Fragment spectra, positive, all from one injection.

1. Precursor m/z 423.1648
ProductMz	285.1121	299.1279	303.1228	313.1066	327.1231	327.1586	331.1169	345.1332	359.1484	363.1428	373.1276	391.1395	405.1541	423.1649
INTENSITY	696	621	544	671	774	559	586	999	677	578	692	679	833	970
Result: Likely formula C21H26O9 ([M+H]+, ion C21H27O9+). It comes off at 14.2 min.
Fragment ions: 423.1649 = C21H27O9+ (precursor) | 405.1541 = C21H25O8+ | 391.1395 = C20H23O8+ | 373.1276 = C20H21O7+ | 359.1484 = C20H23O6+ | 345.1332 = C19H21O6+ | 331.1169 = C18H19O6+ | 327.1586 = C20H23O4+ | 327.1231 = C19H19O5+ | 313.1066 = C18H17O5+ | 303.1228 = C17H19O5+ | 299.1279 = C18H19O4+ | 285.1121 = C17H17O4+

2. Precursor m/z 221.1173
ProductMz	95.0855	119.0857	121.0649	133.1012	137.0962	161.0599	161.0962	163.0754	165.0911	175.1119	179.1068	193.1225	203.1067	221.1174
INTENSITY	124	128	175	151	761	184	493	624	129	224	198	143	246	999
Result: Ion formula C13H17O3+; adduct and structure open. It comes off at 14.2 min.
Fragment ions: 221.1174 = C13H17O3+ (precursor) | 203.1067 = C13H15O2+ | 193.1225 = C12H17O2+ | 179.1068 = C11H15O2+ | 175.1119 = C12H15O+ | 165.0911 = C10H13O2+ | 163.0754 = C10H11O2+ | 161.0962 = C11H13O+ | 161.0599 = C10H9O2+ | 137.0962 = C9H13O+ | 133.1012 = C10H13+ | 121.0649 = C8H9O+ | 119.0857 = C9H11+ | 95.0855 = C7H11+

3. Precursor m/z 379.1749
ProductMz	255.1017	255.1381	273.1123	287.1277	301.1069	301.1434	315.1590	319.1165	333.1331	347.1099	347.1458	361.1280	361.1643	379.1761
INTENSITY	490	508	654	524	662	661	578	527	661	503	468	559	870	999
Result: Likely formula C20H26O7 ([M+H]+, ion C20H27O7+). It comes off at 14.2 min.
Fragment ions: 379.1761 = C20H27O7+ (precursor) | 361.1643 = C20H25O6+ | 333.1331 = C18H21O6+ | 315.1590 = C19H23O4+ | 301.1434 = C18H21O4+ | 301.1069 = C17H17O5+ | 287.1277 = C17H19O4+ | 273.1123 = C16H17O4+ | 255.1381 = C17H19O2+

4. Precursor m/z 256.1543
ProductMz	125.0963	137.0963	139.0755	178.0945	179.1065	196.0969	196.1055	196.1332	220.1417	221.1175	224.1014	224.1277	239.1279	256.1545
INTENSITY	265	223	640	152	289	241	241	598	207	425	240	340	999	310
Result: Ion formula C13H22NO4+; adduct and structure open. This ion alone may not settle the call. It comes off at 14.3 min.
Fragment ions: 256.1545 = C13H22NO4+ (precursor) | 239.1279 = C13H19O4+ | 224.1277 = C12H18NO3+ | 221.1175 = C13H17O3+ | 196.1332 = C11H18NO2+ | 196.0969 = C10H14NO3+ | 179.1065 = C11H15O2+ | 139.0755 = C8H11O2+ | 137.0963 = C9H13O+ | 125.0963 = C8H13O+

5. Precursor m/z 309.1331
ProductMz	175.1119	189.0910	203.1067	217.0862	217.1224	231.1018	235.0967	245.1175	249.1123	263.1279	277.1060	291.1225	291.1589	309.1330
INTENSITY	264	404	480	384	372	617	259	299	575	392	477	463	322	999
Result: Likely formula C16H20O6 ([M+H]+, ion C16H21O6+). It comes off at 14.3 min.
Fragment ions: 309.1330 = C16H21O6+ (precursor) | 291.1225 = C16H19O5+ | 263.1279 = C15H19O4+ | 249.1123 = C14H17O4+ | 245.1175 = C15H17O3+ | 235.0967 = C13H15O4+ | 231.1018 = C14H15O3+ | 217.1224 = C14H17O2+ | 217.0862 = C13H13O3+ | 203.1067 = C13H15O2+ | 189.0910 = C12H13O2+ | 175.1119 = C12H15O+

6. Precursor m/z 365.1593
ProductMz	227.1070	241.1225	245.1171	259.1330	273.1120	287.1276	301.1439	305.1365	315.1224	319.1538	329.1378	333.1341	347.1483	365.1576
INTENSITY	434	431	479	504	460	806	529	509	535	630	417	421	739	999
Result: Likely formula C19H24O7 ([M+H]+, ion C19H25O7+). It comes off at 14.3 min.
Fragment ions: 365.1576 = C19H25O7+ (precursor) | 347.1483 = C19H23O6+ | 333.1341 = C18H21O6+ | 329.1378 = C19H21O5+ | 319.1538 = C18H23O5+ | 315.1224 = C18H19O5+ | 301.1439 = C18H21O4+ | 287.1276 = C17H19O4+ | 273.1120 = C16H17O4+ | 259.1330 = C16H19O3+ | 245.1171 = C15H17O3+ | 241.1225 = C16H17O2+ | 227.1070 = C15H15O2+

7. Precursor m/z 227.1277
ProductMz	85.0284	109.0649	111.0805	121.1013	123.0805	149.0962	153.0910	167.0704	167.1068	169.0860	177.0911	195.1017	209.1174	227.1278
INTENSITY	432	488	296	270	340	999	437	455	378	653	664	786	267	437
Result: Level 3: related to the [M+H]+ ion of Methyl jasmonate, CCC=CCC1C(=O)CCC1CC(=O)OC, with +O -CH2 (+1.9793 Da). 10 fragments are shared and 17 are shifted. That gives C12H18O4 ([M+H]+). The scaffold is a hypothesis. It comes off at 14.3 min.
Fragment ions: 227.1278 = C12H19O4+ (precursor) | 209.1174 = C12H17O3+ | 195.1017 = C11H15O3+ | 177.0911 = C11H13O2+ | 169.0860 = C9H13O3+ | 167.1068 = C10H15O2+ | 167.0704 = C9H11O3+ | 153.0910 = C9H13O2+ | 149.0962 = C10H13O+ | 123.0805 = C8H11O+ | 121.1013 = C9H13+ | 111.0805 = C7H11O+ | 109.0649 = C7H9O+ | 85.0284 = C4H5O2+

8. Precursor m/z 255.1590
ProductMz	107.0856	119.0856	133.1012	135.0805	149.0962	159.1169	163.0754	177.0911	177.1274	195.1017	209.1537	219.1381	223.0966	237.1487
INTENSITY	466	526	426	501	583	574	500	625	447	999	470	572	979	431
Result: Likely formula C14H22O4 ([M+H]+, ion C14H23O4+). It comes off at 14.3 min.
Fragment ions: 237.1487 = C14H21O3+ | 219.1381 = C14H19O2+ | 209.1537 = C13H21O2+ | 195.1017 = C11H15O3+ | 177.1274 = C12H17O+ | 177.0911 = C11H13O2+ | 159.1169 = C12H15+ | 149.0962 = C10H13O+ | 135.0805 = C9H11O+ | 133.1012 = C10H13+ | 119.0856 = C9H11+ | 107.0856 = C8H11+

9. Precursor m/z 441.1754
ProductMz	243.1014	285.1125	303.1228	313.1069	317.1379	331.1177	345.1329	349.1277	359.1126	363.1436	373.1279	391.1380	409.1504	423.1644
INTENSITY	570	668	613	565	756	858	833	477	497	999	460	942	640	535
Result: Likely formula C21H28O10 ([M+H]+, ion C21H29O10+). It comes off at 14.3 min.
Fragment ions: 423.1644 = C21H27O9+ | 409.1504 = C20H25O9+ | 391.1380 = C20H23O8+ | 373.1279 = C20H21O7+ | 363.1436 = C19H23O7+ | 359.1126 = C19H19O7+ | 349.1277 = C18H21O7+ | 345.1329 = C19H21O6+ | 331.1177 = C18H19O6+ | 317.1379 = C18H21O5+ | 313.1069 = C18H17O5+ | 303.1228 = C17H19O5+ | 243.1014 = C15H15O3+

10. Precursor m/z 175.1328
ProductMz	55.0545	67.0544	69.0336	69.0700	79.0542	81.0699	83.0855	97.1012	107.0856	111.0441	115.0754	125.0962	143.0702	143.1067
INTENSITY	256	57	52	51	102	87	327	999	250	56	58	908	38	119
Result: Likely formula C9H18O3 ([M+H]+, ion C9H19O3+). It comes off at 14.3 min.
Structure candidates for C9H18O3 [M+H]+, most likely first: Methyl 8-hydroxyoctanoate, COC(=O)CCCCCCCO 36% | CCCCCC(O)CC(=O)OC 3% | something else 61%
Fragment ions: 143.1067 = C8H15O2+ | 125.0962 = C8H13O+ | 115.0754 = C6H11O2+ | 107.0856 = C8H11+ | 97.1012 = C7H13+ | 83.0855 = C6H11+ | 81.0699 = C6H9+ | 79.0542 = C6H7+ | 69.0700 = C5H9+ | 69.0336 = C4H5O+ | 67.0544 = C5H7+ | 55.0545 = C4H7+

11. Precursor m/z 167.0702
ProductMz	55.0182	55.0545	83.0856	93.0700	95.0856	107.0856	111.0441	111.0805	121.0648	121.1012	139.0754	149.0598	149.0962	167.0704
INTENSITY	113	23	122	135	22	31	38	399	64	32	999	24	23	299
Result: Ion formula C9H11O3+; adduct and structure open. It comes off at 14.3 min.
Fragment ions: 167.0704 = C9H11O3+ (precursor) | 139.0754 = C8H11O2+ | 121.0648 = C8H9O+ | 111.0805 = C7H11O+ | 93.0700 = C7H9+ | 83.0856 = C6H11+ | 55.0182 = C3H3O+

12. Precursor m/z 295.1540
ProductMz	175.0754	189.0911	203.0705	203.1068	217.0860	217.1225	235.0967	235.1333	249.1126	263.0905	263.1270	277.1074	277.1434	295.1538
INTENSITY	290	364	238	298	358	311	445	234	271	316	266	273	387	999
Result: Ion formula C16H23O5+; adduct and structure open. It comes off at 14.4 min.
Fragment ions: 295.1538 = C16H23O5+ (precursor) | 277.1434 = C16H21O4+ | 263.1270 = C15H19O4+ | 249.1126 = C14H17O4+ | 235.1333 = C14H19O3+ | 235.0967 = C13H15O4+ | 217.1225 = C14H17O2+ | 217.0860 = C13H13O3+ | 203.1068 = C13H15O2+ | 189.0911 = C12H13O2+ | 175.0754 = C11H11O2+

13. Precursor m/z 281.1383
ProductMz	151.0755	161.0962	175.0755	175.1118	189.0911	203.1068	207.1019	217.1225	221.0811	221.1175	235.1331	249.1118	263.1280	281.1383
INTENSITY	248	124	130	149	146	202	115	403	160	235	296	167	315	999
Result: Ion formula C15H21O5+; adduct and structure open. It comes off at 14.4 min.
Fragment ions: 281.1383 = C15H21O5+ (precursor) | 263.1280 = C15H19O4+ | 249.1118 = C14H17O4+ | 235.1331 = C14H19O3+ | 221.1175 = C13H17O3+ | 221.0811 = C12H13O4+ | 217.1225 = C14H17O2+ | 207.1019 = C12H15O3+ | 203.1068 = C13H15O2+ | 189.0911 = C12H13O2+ | 175.1118 = C12H15O+ | 175.0755 = C11H11O2+ | 161.0962 = C11H13O+ | 151.0755 = C9H11O2+

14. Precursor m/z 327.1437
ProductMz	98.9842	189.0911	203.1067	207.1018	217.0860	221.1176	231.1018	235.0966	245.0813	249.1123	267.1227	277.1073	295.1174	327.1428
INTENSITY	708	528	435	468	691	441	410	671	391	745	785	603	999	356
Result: Likely formula C16H22O7 ([M+H]+, ion C16H23O7+). It comes off at 14.4 min.
Fragment ions: 327.1428 = C16H23O7+ (precursor) | 295.1174 = C15H19O6+ | 277.1073 = C15H17O5+ | 267.1227 = C14H19O5+ | 249.1123 = C14H17O4+ | 245.0813 = C14H13O4+ | 235.0966 = C13H15O4+ | 231.1018 = C14H15O3+ | 221.1176 = C13H17O3+ | 217.0860 = C13H13O3+ | 207.1018 = C12H15O3+ | 203.1067 = C13H15O2+ | 189.0911 = C12H13O2+

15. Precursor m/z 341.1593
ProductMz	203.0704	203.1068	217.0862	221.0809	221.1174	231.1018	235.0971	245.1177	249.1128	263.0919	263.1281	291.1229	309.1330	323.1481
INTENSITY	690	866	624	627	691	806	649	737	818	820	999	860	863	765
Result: Likely formula C17H24O7 ([M+H]+, ion C17H25O7+). It comes off at 14.4 min.
Fragment ions: 309.1330 = C16H21O6+ | 291.1229 = C16H19O5+ | 263.1281 = C15H19O4+ | 263.0919 = C14H15O5+ | 249.1128 = C14H17O4+ | 245.1177 = C15H17O3+ | 235.0971 = C13H15O4+ | 231.1018 = C14H15O3+ | 221.1174 = C13H17O3+ | 221.0809 = C12H13O4+ | 203.1068 = C13H15O2+

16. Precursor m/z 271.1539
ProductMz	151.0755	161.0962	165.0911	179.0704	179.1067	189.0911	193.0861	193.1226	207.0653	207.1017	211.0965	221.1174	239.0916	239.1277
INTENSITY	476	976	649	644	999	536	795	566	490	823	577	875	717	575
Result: Likely formula C14H22O5 ([M+H]+, ion C14H23O5+). It comes off at 14.4 min.
Fragment ions: 239.1277 = C13H19O4+ | 221.1174 = C13H17O3+ | 211.0965 = C11H15O4+ | 207.1017 = C12H15O3+ | 193.1226 = C12H17O2+ | 193.0861 = C11H13O3+ | 189.0911 = C12H13O2+ | 179.1067 = C11H15O2+ | 165.0911 = C10H13O2+ | 161.0962 = C11H13O+ | 151.0755 = C9H11O2+

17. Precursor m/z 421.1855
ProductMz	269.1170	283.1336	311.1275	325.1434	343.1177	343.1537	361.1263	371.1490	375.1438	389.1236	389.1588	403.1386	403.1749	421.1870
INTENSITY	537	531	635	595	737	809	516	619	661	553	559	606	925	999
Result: Likely formula C22H28O8 ([M+H]+, ion C22H29O8+). It comes off at 14.4 min.
Fragment ions: 421.1870 = C22H29O8+ (precursor) | 403.1749 = C22H27O7+ | 389.1588 = C21H25O7+ | 375.1438 = C20H23O7+ | 371.1490 = C21H23O6+ | 343.1537 = C20H23O5+ | 343.1177 = C19H19O6+ | 325.1434 = C20H21O4+ | 311.1275 = C19H19O4+ | 283.1336 = C18H19O3+ | 269.1170 = C17H17O3+

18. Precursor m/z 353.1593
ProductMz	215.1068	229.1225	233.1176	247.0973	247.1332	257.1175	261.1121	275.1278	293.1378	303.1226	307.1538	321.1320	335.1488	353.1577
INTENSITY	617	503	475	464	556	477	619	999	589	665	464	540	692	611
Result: Likely formula C18H24O7 ([M+H]+, ion C18H25O7+). It comes off at 14.4 min.
Fragment ions: 353.1577 = C18H25O7+ (precursor) | 335.1488 = C18H23O6+ | 307.1538 = C17H23O5+ | 303.1226 = C17H19O5+ | 293.1378 = C16H21O5+ | 275.1278 = C16H19O4+ | 261.1121 = C15H17O4+ | 257.1175 = C16H17O3+ | 247.1332 = C15H19O3+ | 247.0973 = C14H15O4+ | 233.1176 = C14H17O3+ | 229.1225 = C15H17O2+ | 215.1068 = C14H15O2+

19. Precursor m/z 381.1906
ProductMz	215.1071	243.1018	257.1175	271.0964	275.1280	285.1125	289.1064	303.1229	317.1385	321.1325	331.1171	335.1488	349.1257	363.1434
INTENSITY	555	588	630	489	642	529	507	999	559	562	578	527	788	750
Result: Likely formula C20H28O7 ([M+H]+, ion C20H29O7+). It comes off at 14.4 min.
Fragment ions: 335.1488 = C18H23O6+ | 317.1385 = C18H21O5+ | 303.1229 = C17H19O5+ | 285.1125 = C17H17O4+ | 275.1280 = C16H19O4+ | 215.1071 = C14H15O2+

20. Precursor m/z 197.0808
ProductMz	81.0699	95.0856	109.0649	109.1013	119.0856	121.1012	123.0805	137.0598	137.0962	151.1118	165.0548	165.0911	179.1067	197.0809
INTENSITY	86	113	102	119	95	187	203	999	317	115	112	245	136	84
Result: Ion formula C10H13O4+; adduct and structure open. It comes off at 14.5 min.
Fragment ions: 197.0809 = C10H13O4+ (precursor) | 165.0548 = C9H9O3+ | 137.0598 = C8H9O2+ | 123.0805 = C8H11O+ | 119.0856 = C9H11+ | 109.1013 = C8H13+ | 109.0649 = C7H9O+ | 95.0856 = C7H11+ | 81.0699 = C6H9+

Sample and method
Listed for the study as a whole: Synechococcus, environmental samples
Mass spectrometer: Q Exactive HF
Study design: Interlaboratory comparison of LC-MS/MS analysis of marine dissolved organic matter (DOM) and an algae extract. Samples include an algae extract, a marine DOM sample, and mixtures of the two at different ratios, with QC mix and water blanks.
Preparation in this study: Extracts analysed by reversed-phase LC-MS/MS on a Q Exactive HF in positive mode; triplicate injections.
Method: positive mode LC-MS/MS, Q Exactive HF
Project: DOM Interlab-LCMS 2021 - Lab24
